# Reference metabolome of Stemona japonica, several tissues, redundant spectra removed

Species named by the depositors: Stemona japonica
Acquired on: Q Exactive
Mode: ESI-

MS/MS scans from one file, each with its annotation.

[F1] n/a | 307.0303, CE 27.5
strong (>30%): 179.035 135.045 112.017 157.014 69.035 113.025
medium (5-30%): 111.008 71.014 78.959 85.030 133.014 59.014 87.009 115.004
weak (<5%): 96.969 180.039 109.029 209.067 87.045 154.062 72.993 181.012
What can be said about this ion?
Ion C10H11O11-; neutral C10H12O11, RDBE 5; structure open.
Peak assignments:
  157.014 C6H5O5- loss of C4H6O6
  133.014 C4H5O5- loss of C6H6O6
  115.004 C4H3O4- loss of C6H8O7
  113.025 C5H5O3- loss of C5H6O8
  112.017 C5H4O3-•
  111.008 C5H3O3- loss of C5H8O8
  109.029 C6H5O2- loss of C4H6O9
  87.009 C3H3O3-
  85.030 C4H5O2-
  71.014 C3H3O2-
  69.035 C4H5O-
  59.014 C2H3O2-

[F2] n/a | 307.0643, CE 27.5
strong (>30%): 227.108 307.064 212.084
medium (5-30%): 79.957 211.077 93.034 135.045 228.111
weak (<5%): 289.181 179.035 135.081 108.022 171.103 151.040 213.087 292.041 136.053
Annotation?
Likely formula C15H16O5S ([M-H]-, ion C15H15O5S-). Confidence 0.99.
Peak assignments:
  307.064 C15H15O5S- (precursor)
  227.108 C15H15O2- loss of SO3
  212.084 C14H12O2-•
  211.077 C14H11O2- loss of CH4O3S
  179.035 C9H7O4- loss of C6H8OS
  135.045 C8H7O2- loss of C7H8O3S
  93.034 C6H5O-

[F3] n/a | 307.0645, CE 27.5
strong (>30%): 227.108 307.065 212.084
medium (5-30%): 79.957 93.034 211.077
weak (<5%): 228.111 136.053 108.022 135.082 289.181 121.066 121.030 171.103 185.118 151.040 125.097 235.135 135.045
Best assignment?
Likely formula C15H16O5S ([M-H]-, ion C15H15O5S-). Confidence 0.99.
Peak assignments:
  307.065 C15H15O5S- (precursor)
  227.108 C15H15O2- loss of SO3
  212.084 C14H12O2-•
  211.077 C14H11O2- loss of CH4O3S
  93.034 C6H5O-

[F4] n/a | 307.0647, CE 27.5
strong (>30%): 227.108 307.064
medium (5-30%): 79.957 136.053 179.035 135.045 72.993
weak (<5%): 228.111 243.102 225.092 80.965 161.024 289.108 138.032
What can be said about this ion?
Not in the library, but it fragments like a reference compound (Cc1cc(OS(=O)(=O)O)c(C)c(O)c1C) offset by +76.0313 = +C6H4. That gives C15H16O5S ([M-H]-). The scaffold is a hypothesis.
Peak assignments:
  307.064 C15H15O5S- (precursor)
  243.102 C15H15O3- loss of O2S
  227.108 C15H15O2- loss of SO3
  225.092 C15H13O2- loss of H2O3S
  136.053 C8H8O2-•
  80.965 HO3S-

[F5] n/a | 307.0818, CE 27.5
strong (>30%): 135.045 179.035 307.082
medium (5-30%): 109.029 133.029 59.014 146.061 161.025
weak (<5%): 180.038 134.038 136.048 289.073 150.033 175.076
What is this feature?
Likely formula C15H16O7 ([M-H]-, ion C15H15O7-). Confidence 0.99.
Peak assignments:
  307.082 C15H15O7- (precursor)
  179.035 C9H7O4- loss of C6H8O3
  161.025 C9H5O3- loss of C6H10O4
  135.045 C8H7O2- loss of C7H8O5
  133.029 C8H5O2- loss of C7H10O5
  109.029 C6H5O2- loss of C9H10O5
  59.014 C2H3O2-

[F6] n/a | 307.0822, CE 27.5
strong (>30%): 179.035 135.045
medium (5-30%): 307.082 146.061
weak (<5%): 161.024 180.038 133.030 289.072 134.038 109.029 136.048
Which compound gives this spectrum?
Likely formula C15H16O7 ([M-H]-, ion C15H15O7-). Confidence 0.99.
Peak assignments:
  307.082 C15H15O7- (precursor)
  179.035 C9H7O4- loss of C6H8O3
  161.024 C9H5O3- loss of C6H10O4
  135.045 C8H7O2- loss of C7H8O5

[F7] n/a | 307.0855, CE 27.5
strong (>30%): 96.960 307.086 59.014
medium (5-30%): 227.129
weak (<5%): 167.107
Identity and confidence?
Likely formula C12H20O7S ([M-H]-, ion C12H19O7S-). Confidence 0.98.
Structure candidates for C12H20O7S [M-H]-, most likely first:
  11-sulfooxy-9,10-dihydrojasmonic acid, CC(CCCC1C(=O)CCC1CC(=O)O)OS(=O)(=O)O 0.16
  12-sulfooxy-9,10-dihydrojasmonic acid, O=C(O)CC1CCC(=O)C1CCCCCOS(=O)(=O)O 0.06
  other 0.78
Peak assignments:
  307.086 C12H19O7S- (precursor)
  227.129 C12H19O4- loss of SO3
  96.960 HO4S-
  59.014 C2H3O2-

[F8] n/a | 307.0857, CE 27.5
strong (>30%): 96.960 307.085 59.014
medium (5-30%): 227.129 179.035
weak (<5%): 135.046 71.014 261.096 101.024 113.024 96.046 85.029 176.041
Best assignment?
Likely formula C12H20O7S ([M-H]-, ion C12H19O7S-). Confidence 0.95.
Structure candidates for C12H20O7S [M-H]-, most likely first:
  11-sulfooxy-9,10-dihydrojasmonic acid, CC(CCCC1C(=O)CCC1CC(=O)O)OS(=O)(=O)O 0.16
  12-sulfooxy-9,10-dihydrojasmonic acid, O=C(O)CC1CCC(=O)C1CCCCCOS(=O)(=O)O 0.06
  other 0.78
Peak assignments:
  307.085 C12H19O7S- (precursor)
  227.129 C12H19O4- loss of SO3
  179.035 C9H7O4- loss of C3H12O3S
  135.046 C8H7O2- loss of C4H12O5S
  96.960 HO4S-
  71.014 C3H3O2-
  59.014 C2H3O2-

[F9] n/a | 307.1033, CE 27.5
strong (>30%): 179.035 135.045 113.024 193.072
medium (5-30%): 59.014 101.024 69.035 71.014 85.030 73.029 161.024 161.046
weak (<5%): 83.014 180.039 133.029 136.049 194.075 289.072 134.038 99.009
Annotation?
Ion formula C12H19O9-; adduct and structure open. Confidence 0.96.
Peak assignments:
  193.072 C7H13O6- loss of C5H6O3
  179.035 C9H7O4- loss of C3H12O5
  161.046 C6H9O5- loss of C6H10O4
  161.024 C9H5O3- loss of C3H14O6
  135.045 C8H7O2- loss of C4H12O7
  113.024 C5H5O3- loss of C7H14O6
  101.024 C4H5O3-
  85.030 C4H5O2-
  83.014 C4H3O2-
  73.029 C3H5O2-
  71.014 C3H3O2-
  69.035 C4H5O-
  59.014 C2H3O2-

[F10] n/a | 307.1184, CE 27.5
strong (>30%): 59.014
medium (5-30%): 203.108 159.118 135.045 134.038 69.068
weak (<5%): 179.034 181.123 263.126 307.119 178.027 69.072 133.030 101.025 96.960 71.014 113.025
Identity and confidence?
Likely formula C16H20O6 ([M-H]-, ion C16H19O6-). Confidence 0.84.
Peak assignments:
  307.119 C16H19O6- (precursor)
  203.108 C13H15O2- loss of C3H4O4
  179.034 C9H7O4- loss of C7H12O2
  159.118 C12H15- loss of C4H4O6
  135.045 C8H7O2- loss of C8H12O4
  59.014 C2H3O2-

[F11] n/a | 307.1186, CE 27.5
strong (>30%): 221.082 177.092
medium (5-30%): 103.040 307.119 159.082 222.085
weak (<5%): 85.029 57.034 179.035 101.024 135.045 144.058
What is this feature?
Likely formula C16H20O6 ([M-H]-, ion C16H19O6-). Confidence 0.99.
Structure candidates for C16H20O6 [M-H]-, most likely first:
  4-[6-(4-hydroxyphenyl)-2-oxohexanoyl]oxybutanoic acid, O=C(O)CCCOC(=O)C(=O)CCCCc1ccc(O)cc1 0.09
  CC1CCCc2cc(O)cc(O)c2C(=O)OC(C)CC(=O)O1 (in silico) 0.05
  other 0.86
Peak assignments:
  307.119 C16H19O6- (precursor)
  221.082 C12H13O4- loss of C4H6O2
  177.092 C11H13O2- loss of C5H6O4
  159.082 C11H11O- loss of C5H8O5
  103.040 C4H7O3-
  85.029 C4H5O2-
  57.034 C3H5O-

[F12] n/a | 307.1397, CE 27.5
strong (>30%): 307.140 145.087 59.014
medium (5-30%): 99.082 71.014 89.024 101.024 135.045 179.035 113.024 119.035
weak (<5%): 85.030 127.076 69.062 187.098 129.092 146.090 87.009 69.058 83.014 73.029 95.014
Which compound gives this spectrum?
Likely formula C13H24O8 ([M-H]-, ion C13H23O8-). Confidence 0.98.
Peak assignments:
  307.140 C13H23O8- (precursor)
  187.098 C9H15O4- loss of C4H8O4
  145.087 C7H13O3- loss of C6H10O5
  135.045 C8H7O2- loss of C5H16O6
  127.076 C7H11O2- loss of C6H12O6
  119.035 C4H7O4- loss of C9H16O4
  113.024 C5H5O3- loss of C8H18O5
  101.024 C4H5O3-
  99.082 C6H11O-
  89.024 C3H5O3-
  85.030 C4H5O2-
  71.014 C3H3O2-
  59.014 C2H3O2-

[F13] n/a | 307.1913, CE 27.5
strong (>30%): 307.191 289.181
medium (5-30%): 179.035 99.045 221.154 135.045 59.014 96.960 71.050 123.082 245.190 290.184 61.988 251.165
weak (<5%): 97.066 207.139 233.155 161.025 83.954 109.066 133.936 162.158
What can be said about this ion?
Ion formula C18H27O4-; adduct and structure open. Confidence 1.00.
Peak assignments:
  307.191 C18H27O4- (precursor)
  289.181 C18H25O3- loss of H2O
  251.165 C15H23O3- loss of C3H4O
  245.190 C17H25O- loss of CH2O3
  233.155 C15H21O2- loss of C3H6O2
  221.154 C14H21O2- loss of C4H6O2
  207.139 C13H19O2- loss of C5H8O2
  179.035 C9H7O4- loss of C9H20
  135.045 C8H7O2- loss of C10H20O2
  123.082 C8H11O- loss of C10H16O3
  99.045 C5H7O2-
  97.066 C6H9O-
  71.050 C4H7O-
  59.014 C2H3O2-

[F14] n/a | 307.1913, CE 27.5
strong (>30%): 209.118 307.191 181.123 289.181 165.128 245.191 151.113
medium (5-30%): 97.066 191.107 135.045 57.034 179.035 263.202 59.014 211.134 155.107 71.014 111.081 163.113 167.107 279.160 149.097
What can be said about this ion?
Ion formula C18H27O4-; adduct and structure open. Confidence 1.00.
Peak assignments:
  307.191 C18H27O4- (precursor)
  289.181 C18H25O3- loss of H2O
  279.160 C16H23O4- loss of C2H4
  263.202 C17H27O2- loss of CO2
  245.191 C17H25O- loss of CH2O3
  211.134 C12H19O3- loss of C6H8O
  209.118 C12H17O3- loss of C6H10O
  191.107 C12H15O2- loss of C6H12O2
  181.123 C11H17O2- loss of C7H10O2
  179.035 C9H7O4- loss of C9H20
  167.107 C10H15O2- loss of C8H12O2
  165.128 C11H17O- loss of C7H10O3
  163.113 C11H15O- loss of C7H12O3
  155.107 C9H15O2- loss of C9H12O2
  151.113 C10H15O- loss of C8H12O3
  149.097 C10H13O- loss of C8H14O3
  135.045 C8H7O2- loss of C10H20O2
  111.081 C7H11O- loss of C11H16O3
  97.066 C6H9O-
  71.014 C3H3O2-
  59.014 C2H3O2-
  57.034 C3H5O-

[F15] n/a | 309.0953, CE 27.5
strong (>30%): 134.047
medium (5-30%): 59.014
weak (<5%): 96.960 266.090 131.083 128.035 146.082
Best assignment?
Likely formula C11H14N6O5 ([M-H]-, ion C11H13N6O5-). Class: Purine nucleosides. Confidence 0.96.
Peak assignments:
  134.047 C5H4N5- loss of C6H9NO5
  59.014 C2H3O2-

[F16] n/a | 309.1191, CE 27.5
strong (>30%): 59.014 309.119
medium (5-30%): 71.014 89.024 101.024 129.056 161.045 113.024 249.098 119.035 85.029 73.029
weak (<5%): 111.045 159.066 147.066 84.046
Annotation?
Ion formula C12H21O9-; adduct and structure open. Confidence 1.00.
Peak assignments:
  309.119 C12H21O9- (precursor)
  249.098 C10H17O7- loss of C2H4O2
  161.045 C6H9O5- loss of C6H12O4
  129.056 C6H9O3- loss of C6H12O6
  119.035 C4H7O4- loss of C8H14O5
  113.024 C5H5O3- loss of C7H16O6
  101.024 C4H5O3-
  89.024 C3H5O3-
  85.029 C4H5O2-
  73.029 C3H5O2-
  71.014 C3H3O2-
  59.014 C2H3O2-

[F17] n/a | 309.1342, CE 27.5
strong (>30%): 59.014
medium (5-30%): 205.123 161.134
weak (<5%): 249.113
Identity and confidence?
Likely formula C16H22O6 ([M-H]-, ion C16H21O6-). Confidence 0.99.
Peak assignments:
  205.123 C13H17O2- loss of C3H4O4
  161.134 C12H17- loss of C4H4O6
  59.014 C2H3O2-

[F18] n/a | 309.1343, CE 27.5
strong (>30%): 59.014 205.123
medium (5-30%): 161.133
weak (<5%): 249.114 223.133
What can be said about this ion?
Likely formula C16H22O6 ([M-H]-, ion C16H21O6-). Confidence 0.99.
Peak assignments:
  205.123 C13H17O2- loss of C3H4O4
  161.133 C12H17- loss of C4H4O6
  59.014 C2H3O2-

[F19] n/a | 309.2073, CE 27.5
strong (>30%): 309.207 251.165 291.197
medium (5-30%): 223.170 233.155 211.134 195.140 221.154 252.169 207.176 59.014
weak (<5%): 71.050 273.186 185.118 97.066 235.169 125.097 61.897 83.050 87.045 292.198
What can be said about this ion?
Ion formula C18H29O4-; adduct and structure open. Confidence 1.00.
Peak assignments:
  309.207 C18H29O4- (precursor)
  291.197 C18H27O3- loss of H2O
  251.165 C15H23O3- loss of C3H6O
  233.155 C15H21O2- loss of C3H8O2
  223.170 C14H23O2- loss of C4H6O2
  221.154 C14H21O2- loss of C4H8O2
  211.134 C12H19O3- loss of C6H10O
  207.176 C14H23O- loss of C4H6O3
  195.140 C12H19O2- loss of C6H10O2
  71.050 C4H7O-
  59.014 C2H3O2-

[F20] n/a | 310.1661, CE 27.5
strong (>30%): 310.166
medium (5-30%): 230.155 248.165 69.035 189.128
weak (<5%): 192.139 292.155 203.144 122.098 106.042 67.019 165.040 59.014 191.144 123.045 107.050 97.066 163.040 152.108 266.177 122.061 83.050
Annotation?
Ion formula C16H24NO5-; adduct and structure open. Confidence 1.00.
Peak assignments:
  310.166 C16H24NO5- (precursor)
  292.155 C16H22NO4- loss of H2O
  266.177 C15H24NO3- loss of CO2
  248.165 C15H22NO2- loss of CH2O3
  230.155 C15H20NO- loss of CH4O4
  203.144 C14H19O- loss of C2H5NO4
  192.139 C12H18NO- loss of C4H6O4
  191.144 C13H19O- loss of C3H5NO4
  189.128 C13H17O- loss of C3H7NO4
  163.040 C9H7O3- loss of C7H17NO2
  152.108 C9H14NO- loss of C7H10O4
  123.045 C7H7O2- loss of C9H17NO3
  122.098 C8H12N- loss of C8H12O5
  122.061 C7H8NO- loss of C9H16O4
  107.050 C7H7O-
  106.042 C7H6O-•
  97.066 C6H9O-
  83.050 C5H7O-
  69.035 C4H5O-
  67.019 C4H3O-
  59.014 C2H3O2-
